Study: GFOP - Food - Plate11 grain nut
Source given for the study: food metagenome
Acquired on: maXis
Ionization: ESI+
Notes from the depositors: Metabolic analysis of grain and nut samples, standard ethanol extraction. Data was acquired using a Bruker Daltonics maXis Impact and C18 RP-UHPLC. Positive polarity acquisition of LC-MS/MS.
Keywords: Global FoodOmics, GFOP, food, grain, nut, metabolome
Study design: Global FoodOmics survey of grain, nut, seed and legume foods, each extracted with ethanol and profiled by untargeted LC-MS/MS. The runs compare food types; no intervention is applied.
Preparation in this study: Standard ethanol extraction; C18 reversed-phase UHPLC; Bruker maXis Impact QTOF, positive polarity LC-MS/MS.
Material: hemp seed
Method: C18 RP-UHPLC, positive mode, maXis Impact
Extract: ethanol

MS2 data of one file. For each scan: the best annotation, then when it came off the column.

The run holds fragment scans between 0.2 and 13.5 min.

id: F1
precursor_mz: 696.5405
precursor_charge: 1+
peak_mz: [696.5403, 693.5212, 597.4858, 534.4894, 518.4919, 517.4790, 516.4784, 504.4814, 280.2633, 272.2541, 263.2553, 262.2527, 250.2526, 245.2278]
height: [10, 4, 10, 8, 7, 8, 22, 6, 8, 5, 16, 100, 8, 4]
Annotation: C40H74NO8+; most likely C40H73NO8 as [M+H]+. No structure assigned. Likely class: Sphingolipids. Confidence 0.97. Elutes at 10.00 min.
Peaks:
- 696.5403 = C40H74NO8+ precursor
- 597.4858 = C39H65O4+ (CH9NO4 lost)
- 534.4894 = C34H64NO3+
- 518.4919 = C34H64NO2+
- 516.4784 = C34H62NO2+
- 280.2633 = C18H34NO+
- 262.2527 = C18H32N+
- 250.2526 = C17H32N+

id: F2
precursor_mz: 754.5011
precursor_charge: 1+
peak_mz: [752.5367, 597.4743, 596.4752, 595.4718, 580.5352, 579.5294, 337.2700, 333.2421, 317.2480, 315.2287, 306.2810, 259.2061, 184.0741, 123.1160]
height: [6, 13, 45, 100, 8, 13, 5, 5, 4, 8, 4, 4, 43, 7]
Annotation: Ion formula C41H73NO9P+; adduct and structure open. Likely class: Glycerophospholipids. Confidence 0.92. Elutes at 8.88 min.
Peaks:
- 595.4718 = C39H63O4+
- 333.2421 = C21H33O3+
- 317.2480 = C21H33O2+
- 259.2061 = C18H27O+
- 184.0741 = C5H15NO4P+
- 123.1160 = C9H15+

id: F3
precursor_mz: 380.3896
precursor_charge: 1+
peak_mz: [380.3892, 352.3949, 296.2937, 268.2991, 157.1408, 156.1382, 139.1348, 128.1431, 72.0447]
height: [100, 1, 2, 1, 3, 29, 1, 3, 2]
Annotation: Ion formula C25H50NO+; adduct and structure open. Confidence 0.96. Elutes at 10.39 min.
Peaks:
- 380.3892 = C25H50NO+ precursor
- 296.2937 = C19H38NO+ (C6H12 lost)
- 268.2991 = C18H38N+
- 156.1382 = C9H18NO+
- 128.1431 = C8H18N+
- 72.0447 = C3H6NO+

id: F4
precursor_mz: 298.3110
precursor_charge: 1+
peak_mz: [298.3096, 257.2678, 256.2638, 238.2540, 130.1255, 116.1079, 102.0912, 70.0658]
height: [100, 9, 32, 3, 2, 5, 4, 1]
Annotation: C19H40NO+; most likely C19H39NO as [M+H]+. No structure assigned. Confidence 0.91. Elutes at 9.29 min.
Peaks:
- 298.3096 = C19H40NO+ precursor
- 256.2638 = C16H34NO+ (C3H6 lost)
- 116.1079 = C6H14NO+
- 102.0912 = C5H12NO+
- 70.0658 = C4H8N+

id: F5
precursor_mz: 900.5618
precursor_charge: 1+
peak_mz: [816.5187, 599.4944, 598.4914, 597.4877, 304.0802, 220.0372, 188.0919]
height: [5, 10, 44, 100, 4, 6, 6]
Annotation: Ion formula C47H83NO13P+; adduct and structure open. Confidence 0.98. Elutes at 9.86 min.
Peaks:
- 816.5187 = C46H75NO9P+ (CH8O4 lost)
- 597.4877 = C39H65O4+
- 220.0372 = C7H11NO5P+
- 188.0919 = C8H14NO4+

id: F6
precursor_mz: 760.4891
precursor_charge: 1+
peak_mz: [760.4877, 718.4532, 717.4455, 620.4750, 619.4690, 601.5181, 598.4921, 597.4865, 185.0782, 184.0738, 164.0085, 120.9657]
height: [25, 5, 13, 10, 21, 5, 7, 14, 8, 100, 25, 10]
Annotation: Ion formula C41H72NNaO8P+; adduct and structure open. Confidence 0.98. Elutes at 10.18 min.
Peaks:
- 760.4877 = C41H72NNaO8P+ precursor
- 717.4455 = C39H67NaO8P+ (C2H5N lost)
- 619.4690 = C39H64NaO4+
- 164.0085 = C2H8NNaO4P+

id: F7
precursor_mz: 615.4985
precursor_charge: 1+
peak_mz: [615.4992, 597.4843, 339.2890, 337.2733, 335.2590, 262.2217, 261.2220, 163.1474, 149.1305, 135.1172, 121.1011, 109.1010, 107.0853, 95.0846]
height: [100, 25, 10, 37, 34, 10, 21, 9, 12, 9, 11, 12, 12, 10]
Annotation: Tentative composition C39H67O5+. Elutes at 9.99 min.
Peaks:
- 615.4992 = C39H67O5+ precursor
- 339.2890 = C21H39O3+
- 337.2733 = C21H37O3+
- 335.2590 = C21H35O3+
- 261.2220 = C18H29O+
- 163.1474 = C12H19+
- 135.1172 = C10H15+
- 121.1011 = C9H13+
- 109.1010 = C8H13+
- 107.0853 = C8H11+
- 95.0846 = C7H11+

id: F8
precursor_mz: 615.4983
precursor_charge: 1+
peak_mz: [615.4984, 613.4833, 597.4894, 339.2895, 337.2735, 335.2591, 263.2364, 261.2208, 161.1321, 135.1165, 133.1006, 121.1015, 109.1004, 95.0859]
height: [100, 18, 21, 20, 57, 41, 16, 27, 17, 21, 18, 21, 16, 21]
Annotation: Ion formula C39H67O5+; adduct and structure open. Confidence 1.00. Elutes at 10.37 min.
Peaks:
- 615.4984 = C39H67O5+ precursor
- 597.4894 = C39H65O4+ (H2O lost)
- 339.2895 = C21H39O3+
- 337.2735 = C21H37O3+
- 335.2591 = C21H35O3+
- 263.2364 = C18H31O+
- 261.2208 = C18H29O+
- 161.1321 = C12H17+
- 135.1165 = C10H15+
- 133.1006 = C10H13+
- 121.1015 = C9H13+
- 109.1004 = C8H13+
- 95.0859 = C7H11+

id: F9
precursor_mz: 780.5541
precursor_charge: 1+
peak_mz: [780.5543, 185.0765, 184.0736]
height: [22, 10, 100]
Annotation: [M+H]+ of PC 36:5, C44H78NO8P (rule-based lipid annotation). Elutes at 10.45 min.
Peaks:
- 780.5543 = C44H79NO8P+ precursor
- 184.0736 = C5H15NO4P+

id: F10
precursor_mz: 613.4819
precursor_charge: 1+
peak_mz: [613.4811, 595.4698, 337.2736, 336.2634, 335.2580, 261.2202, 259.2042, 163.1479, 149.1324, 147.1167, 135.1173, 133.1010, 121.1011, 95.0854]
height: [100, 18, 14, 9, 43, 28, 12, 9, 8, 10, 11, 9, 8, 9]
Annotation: C39H65O5+; most likely C39H64O5 as [M+H]+. No structure assigned. Confidence 0.95. Elutes at 9.26 min.
Peaks:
- 613.4811 = C39H65O5+ precursor
- 595.4698 = C39H63O4+ (H2O lost)
- 337.2736 = C21H37O3+
- 335.2580 = C21H35O3+
- 261.2202 = C18H29O+
- 163.1479 = C12H19+
- 149.1324 = C11H17+
- 147.1167 = C11H15+
- 135.1173 = C10H15+
- 133.1010 = C10H13+
- 121.1011 = C9H13+
- 95.0854 = C7H11+

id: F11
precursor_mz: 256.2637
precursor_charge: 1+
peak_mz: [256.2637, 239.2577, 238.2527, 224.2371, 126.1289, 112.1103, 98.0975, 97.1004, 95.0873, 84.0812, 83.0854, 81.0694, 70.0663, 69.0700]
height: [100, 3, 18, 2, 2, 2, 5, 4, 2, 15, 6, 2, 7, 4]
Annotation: C16H34NO+; most likely C16H33NO as [M+H]+. No structure assigned. Confidence 0.98. Elutes at 9.28 min.
Peaks:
- 256.2637 = C16H34NO+ precursor
- 238.2527 = C16H32N+ (H2O lost)
- 224.2371 = C15H30N+ (CH4O lost)
- 97.1004 = C7H13+
- 84.0812 = C5H10N+
- 83.0854 = C6H11+
- 81.0694 = C6H9+
- 69.0700 = C5H9+

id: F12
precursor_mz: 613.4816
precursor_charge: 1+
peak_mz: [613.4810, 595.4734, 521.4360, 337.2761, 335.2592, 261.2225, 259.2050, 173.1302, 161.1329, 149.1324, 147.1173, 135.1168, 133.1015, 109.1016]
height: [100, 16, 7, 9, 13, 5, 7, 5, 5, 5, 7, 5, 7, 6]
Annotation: C39H65O5+; most likely C39H64O5 as [M+H]+. No structure assigned. Confidence 0.95. Elutes at 10.18 min.
Peaks:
- 613.4810 = C39H65O5+ precursor
- 595.4734 = C39H63O4+ (H2O lost)
- 521.4360 = C36H57O2+ (C3H8O3 lost)
- 259.2050 = C18H27O+
- 161.1329 = C12H17+
- 149.1324 = C11H17+
- 147.1173 = C11H15+
- 135.1168 = C10H15+
- 133.1015 = C10H13+
- 109.1016 = C8H13+

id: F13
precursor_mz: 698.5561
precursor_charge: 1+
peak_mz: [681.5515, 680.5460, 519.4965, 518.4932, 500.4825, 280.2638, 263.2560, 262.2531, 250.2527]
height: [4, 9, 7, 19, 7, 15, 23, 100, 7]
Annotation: C40H76NO8+; most likely C40H75NO8 as [M+H]+. No structure assigned. Confidence 0.99. Elutes at 10.21 min.
Peaks:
- 680.5460 = C40H74NO7+ (H2O lost)
- 518.4932 = C34H64NO2+
- 500.4825 = C34H62NO+
- 280.2638 = C18H34NO+
- 262.2531 = C18H32N+
- 250.2527 = C17H32N+

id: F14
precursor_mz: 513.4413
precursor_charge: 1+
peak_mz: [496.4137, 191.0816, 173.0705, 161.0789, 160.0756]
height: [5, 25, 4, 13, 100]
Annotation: Level 2: C33H56N2O2 | [M+H]+ | CCCCCCCCCCCCCCCCCCCCCCC(=O)NCCc1c[nH]c2ccc(O)cc12 The spectrum does not place double bonds or branches. Elutes at 10.30 min.
Peaks:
- 496.4137 = C33H54NO2+ (NH3 lost)
- 160.0756 = C10H10NO+

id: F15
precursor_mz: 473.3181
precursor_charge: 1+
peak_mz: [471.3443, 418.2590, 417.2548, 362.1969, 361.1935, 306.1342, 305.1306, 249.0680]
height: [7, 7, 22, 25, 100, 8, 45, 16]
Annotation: C29H46O3P+; most likely C29H45O3P as [M+H]+. No structure assigned. Likely class: Benzene and substituted derivatives. Confidence 0.94. Elutes at 9.80 min.
Chance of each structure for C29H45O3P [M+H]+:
- 0.25 CC(C)(C)c1ccc(OP(C)(=O)Oc2ccc(C(C)(C)C)cc2C(C)(C)C)c(C(C)(C)C)c1
- 0.14 bis(2,4-ditert-butylphenyl) methyl phosphite, COP(Oc1ccc(C(C)(C)C)cc1C(C)(C)C)Oc1ccc(C(C)(C)C)cc1C(C)(C)C
- 0.11 Cc1cc(C(C)(C)C)c(OP(O)Oc2ccc(C(C)(C)C)cc2C(C)(C)C)c(C(C)(C)C)c1
- 0.50 not listed
Peaks:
- 417.2548 = C25H38O3P+ (C4H8 lost)
- 361.1935 = C21H30O3P+
- 305.1306 = C17H22O3P+
- 249.0680 = C13H14O3P+

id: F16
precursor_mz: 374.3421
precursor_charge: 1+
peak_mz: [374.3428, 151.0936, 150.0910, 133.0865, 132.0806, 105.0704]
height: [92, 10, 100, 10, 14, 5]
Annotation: Tentative composition C25H44NO+. Confidence 0.53. Elutes at 9.97 min.
Peaks:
- 374.3428 = C25H44NO+ precursor
- 150.0910 = C9H12NO+
- 132.0806 = C9H10N+
- 105.0704 = C8H9+

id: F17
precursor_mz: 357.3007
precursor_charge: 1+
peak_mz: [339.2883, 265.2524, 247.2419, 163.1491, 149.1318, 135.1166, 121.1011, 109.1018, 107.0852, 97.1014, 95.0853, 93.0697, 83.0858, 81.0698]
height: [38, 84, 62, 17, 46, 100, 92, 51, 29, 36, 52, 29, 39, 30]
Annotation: MG 18:1, C21H40O4, [M+H]+ (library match). The chain is known only by its carbons and double bonds. Elutes at 8.64 min.
Peaks:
- 339.2883 = C21H39O3+ (H2O lost)
- 265.2524 = C18H33O+ (C3H8O3 lost)
- 247.2419 = C18H31+
- 149.1318 = C11H17+
- 135.1166 = C10H15+
- 121.1011 = C9H13+
- 109.1018 = C8H13+
- 107.0852 = C8H11+
- 97.1014 = C7H13+
- 95.0853 = C7H11+
- 93.0697 = C7H9+
- 83.0858 = C6H11+
- 81.0698 = C6H9+

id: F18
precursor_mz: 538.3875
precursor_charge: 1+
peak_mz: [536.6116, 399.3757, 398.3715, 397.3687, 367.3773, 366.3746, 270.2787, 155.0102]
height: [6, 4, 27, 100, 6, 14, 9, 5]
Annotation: Lipid: LPE 22:0 (C27H56NO7P, [M+H]+). Elutes at 8.93 min.
Peaks:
- 397.3687 = C25H49O3+
- 270.2787 = C17H36NO+
- 155.0102 = C3H8O5P+

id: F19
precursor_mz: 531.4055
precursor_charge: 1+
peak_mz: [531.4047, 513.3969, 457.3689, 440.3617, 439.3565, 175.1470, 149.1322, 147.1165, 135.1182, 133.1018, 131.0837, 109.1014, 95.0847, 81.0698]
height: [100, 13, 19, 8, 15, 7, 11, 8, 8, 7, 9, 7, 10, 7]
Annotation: Ion formula C33H55O5+; adduct and structure open. Confidence 0.95. Elutes at 9.67 min.
Peaks:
- 531.4047 = C33H55O5+ precursor
- 457.3689 = C30H49O3+ (C3H6O2 lost)
- 439.3565 = C30H47O2+ (C3H8O3 lost)
- 175.1470 = C13H19+
- 149.1322 = C11H17+
- 147.1165 = C11H15+
- 133.1018 = C10H13+
- 109.1014 = C8H13+
- 95.0847 = C7H11+
- 81.0698 = C6H9+

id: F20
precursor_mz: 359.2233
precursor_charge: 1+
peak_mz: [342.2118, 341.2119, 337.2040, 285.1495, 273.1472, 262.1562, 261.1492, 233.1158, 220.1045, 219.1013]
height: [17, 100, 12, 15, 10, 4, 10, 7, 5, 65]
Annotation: Formula C22H30O4, ion [M+H]+. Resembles Cannabidiolic acid (C=C(C)C1CCC(C)=CC1c1c(O)cc(CCCCC)c(C(=O)O)c1O) but not peak for peak; possibly an isomer. Elutes at 8.72 min.
Peaks:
- 341.2119 = C22H29O3+ (H2O lost)
- 261.1492 = C16H21O3+ (C6H10O lost)
- 219.1013 = C13H15O3+

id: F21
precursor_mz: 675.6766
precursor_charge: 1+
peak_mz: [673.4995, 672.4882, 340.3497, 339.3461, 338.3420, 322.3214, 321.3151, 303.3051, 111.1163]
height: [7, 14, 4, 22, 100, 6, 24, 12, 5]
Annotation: Ion formula C44H87N2O2+; adduct and structure open. Confidence 0.99. Elutes at 9.77 min.
Peaks:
- 338.3420 = C22H44NO+
- 321.3151 = C22H41O+
- 303.3051 = C22H39+
- 111.1163 = C8H15+

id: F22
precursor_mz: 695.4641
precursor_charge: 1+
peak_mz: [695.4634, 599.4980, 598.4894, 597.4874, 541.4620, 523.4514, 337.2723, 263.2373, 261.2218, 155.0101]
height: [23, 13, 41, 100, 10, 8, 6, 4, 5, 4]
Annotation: C39H68O8P+; most likely C39H67O8P as [M+H]+. No structure assigned. Confidence 0.95. Elutes at 9.84 min.
Peaks:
- 695.4634 = C39H68O8P+ precursor
- 597.4874 = C39H65O4+ (H3PO4 lost)
- 541.4620 = C36H61O3+
- 523.4514 = C36H59O2+
- 337.2723 = C21H37O3+
- 263.2373 = C18H31O+
- 261.2218 = C18H29O+
- 155.0101 = C3H8O5P+

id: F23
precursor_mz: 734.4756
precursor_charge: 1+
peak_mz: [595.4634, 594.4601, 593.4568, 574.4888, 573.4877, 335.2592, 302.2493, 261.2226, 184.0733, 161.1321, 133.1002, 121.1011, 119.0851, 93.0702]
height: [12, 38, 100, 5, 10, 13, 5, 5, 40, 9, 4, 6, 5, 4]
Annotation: Ion formula C41H69NO8P+; adduct and structure open. Confidence 1.00. Elutes at 9.47 min.
Peaks:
- 593.4568 = C39H61O4+
- 573.4877 = C37H65O4+
- 184.0733 = C5H15NO4P+
- 161.1321 = C12H17+
- 133.1002 = C10H13+
- 121.1011 = C9H13+
- 119.0851 = C9H11+
- 93.0702 = C7H9+

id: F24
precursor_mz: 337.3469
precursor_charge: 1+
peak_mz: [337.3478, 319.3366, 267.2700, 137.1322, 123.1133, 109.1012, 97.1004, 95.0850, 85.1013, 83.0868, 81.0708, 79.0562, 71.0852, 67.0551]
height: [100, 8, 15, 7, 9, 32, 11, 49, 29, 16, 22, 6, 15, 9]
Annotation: Ion formula C23H45O+; adduct and structure open. Confidence 0.94. Elutes at 10.09 min.
Chance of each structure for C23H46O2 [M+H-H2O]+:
- 0.11 6-Hydroxy-4-tricosanone, CCCCCCCCCCCCCCCCCC(O)CC(=O)CCC
- 0.04 CCCCCCCCCCCCCCCCCCCC(=O)CCCO (in silico)
- 0.85 not listed
Peaks:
- 337.3478 = C23H45O+ precursor
- 319.3366 = C23H43+ (H2O lost)
- 137.1322 = C10H17+
- 109.1012 = C8H13+
- 97.1004 = C7H13+
- 95.0850 = C7H11+
- 85.1013 = C6H13+
- 81.0708 = C6H9+
- 71.0852 = C5H11+
- 67.0551 = C5H7+

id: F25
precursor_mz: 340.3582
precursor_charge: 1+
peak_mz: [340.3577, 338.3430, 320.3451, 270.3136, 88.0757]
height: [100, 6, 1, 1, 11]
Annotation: C22H46NO+; most likely C22H45NO as [M+H]+. No structure assigned. Confidence 0.98. Elutes at 10.04 min.
Chance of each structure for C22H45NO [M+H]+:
- 0.11 N-octadecylbutanamide, CCCCCCCCCCCCCCCCCCNC(=O)CCC
- 0.06 4-octadecylmorpholine, CCCCCCCCCCCCCCCCCCN1CCOCC1
- 0.03 2-methyl-N-octadecylpropanamide, CCCCCCCCCCCCCCCCCCNC(=O)C(C)C
- 0.80 not listed
Peaks:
- 340.3577 = C22H46NO+ precursor
- 88.0757 = C4H10NO+

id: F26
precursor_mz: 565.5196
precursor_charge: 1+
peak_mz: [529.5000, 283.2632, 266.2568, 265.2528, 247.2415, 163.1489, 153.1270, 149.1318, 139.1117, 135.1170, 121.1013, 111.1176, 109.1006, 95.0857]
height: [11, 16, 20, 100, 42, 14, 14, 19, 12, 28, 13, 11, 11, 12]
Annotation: Ion formula C36H69O4+; adduct and structure open. Confidence 1.00. Elutes at 9.07 min.
Peaks:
- 283.2632 = C18H35O2+
- 265.2528 = C18H33O+
- 247.2415 = C18H31+
- 163.1489 = C12H19+
- 153.1270 = C10H17O+
- 149.1318 = C11H17+
- 139.1117 = C9H15O+
- 135.1170 = C10H15+
- 121.1013 = C9H13+
- 111.1176 = C8H15+
- 109.1006 = C8H13+
- 95.0857 = C7H11+

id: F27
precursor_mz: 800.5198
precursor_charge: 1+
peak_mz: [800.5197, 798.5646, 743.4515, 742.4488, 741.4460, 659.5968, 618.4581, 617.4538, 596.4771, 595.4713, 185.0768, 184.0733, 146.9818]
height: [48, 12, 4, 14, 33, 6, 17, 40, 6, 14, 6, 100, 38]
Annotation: Ion formula C44H76NNaO8P+; adduct and structure open. Likely class: Glycerophospholipids. Confidence 0.98. Elutes at 9.91 min.
Peaks:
- 800.5197 = C44H76NNaO8P+ precursor
- 741.4460 = C41H67NaO8P+ (C3H9N lost)
- 146.9818 = C2H5NaO4P+
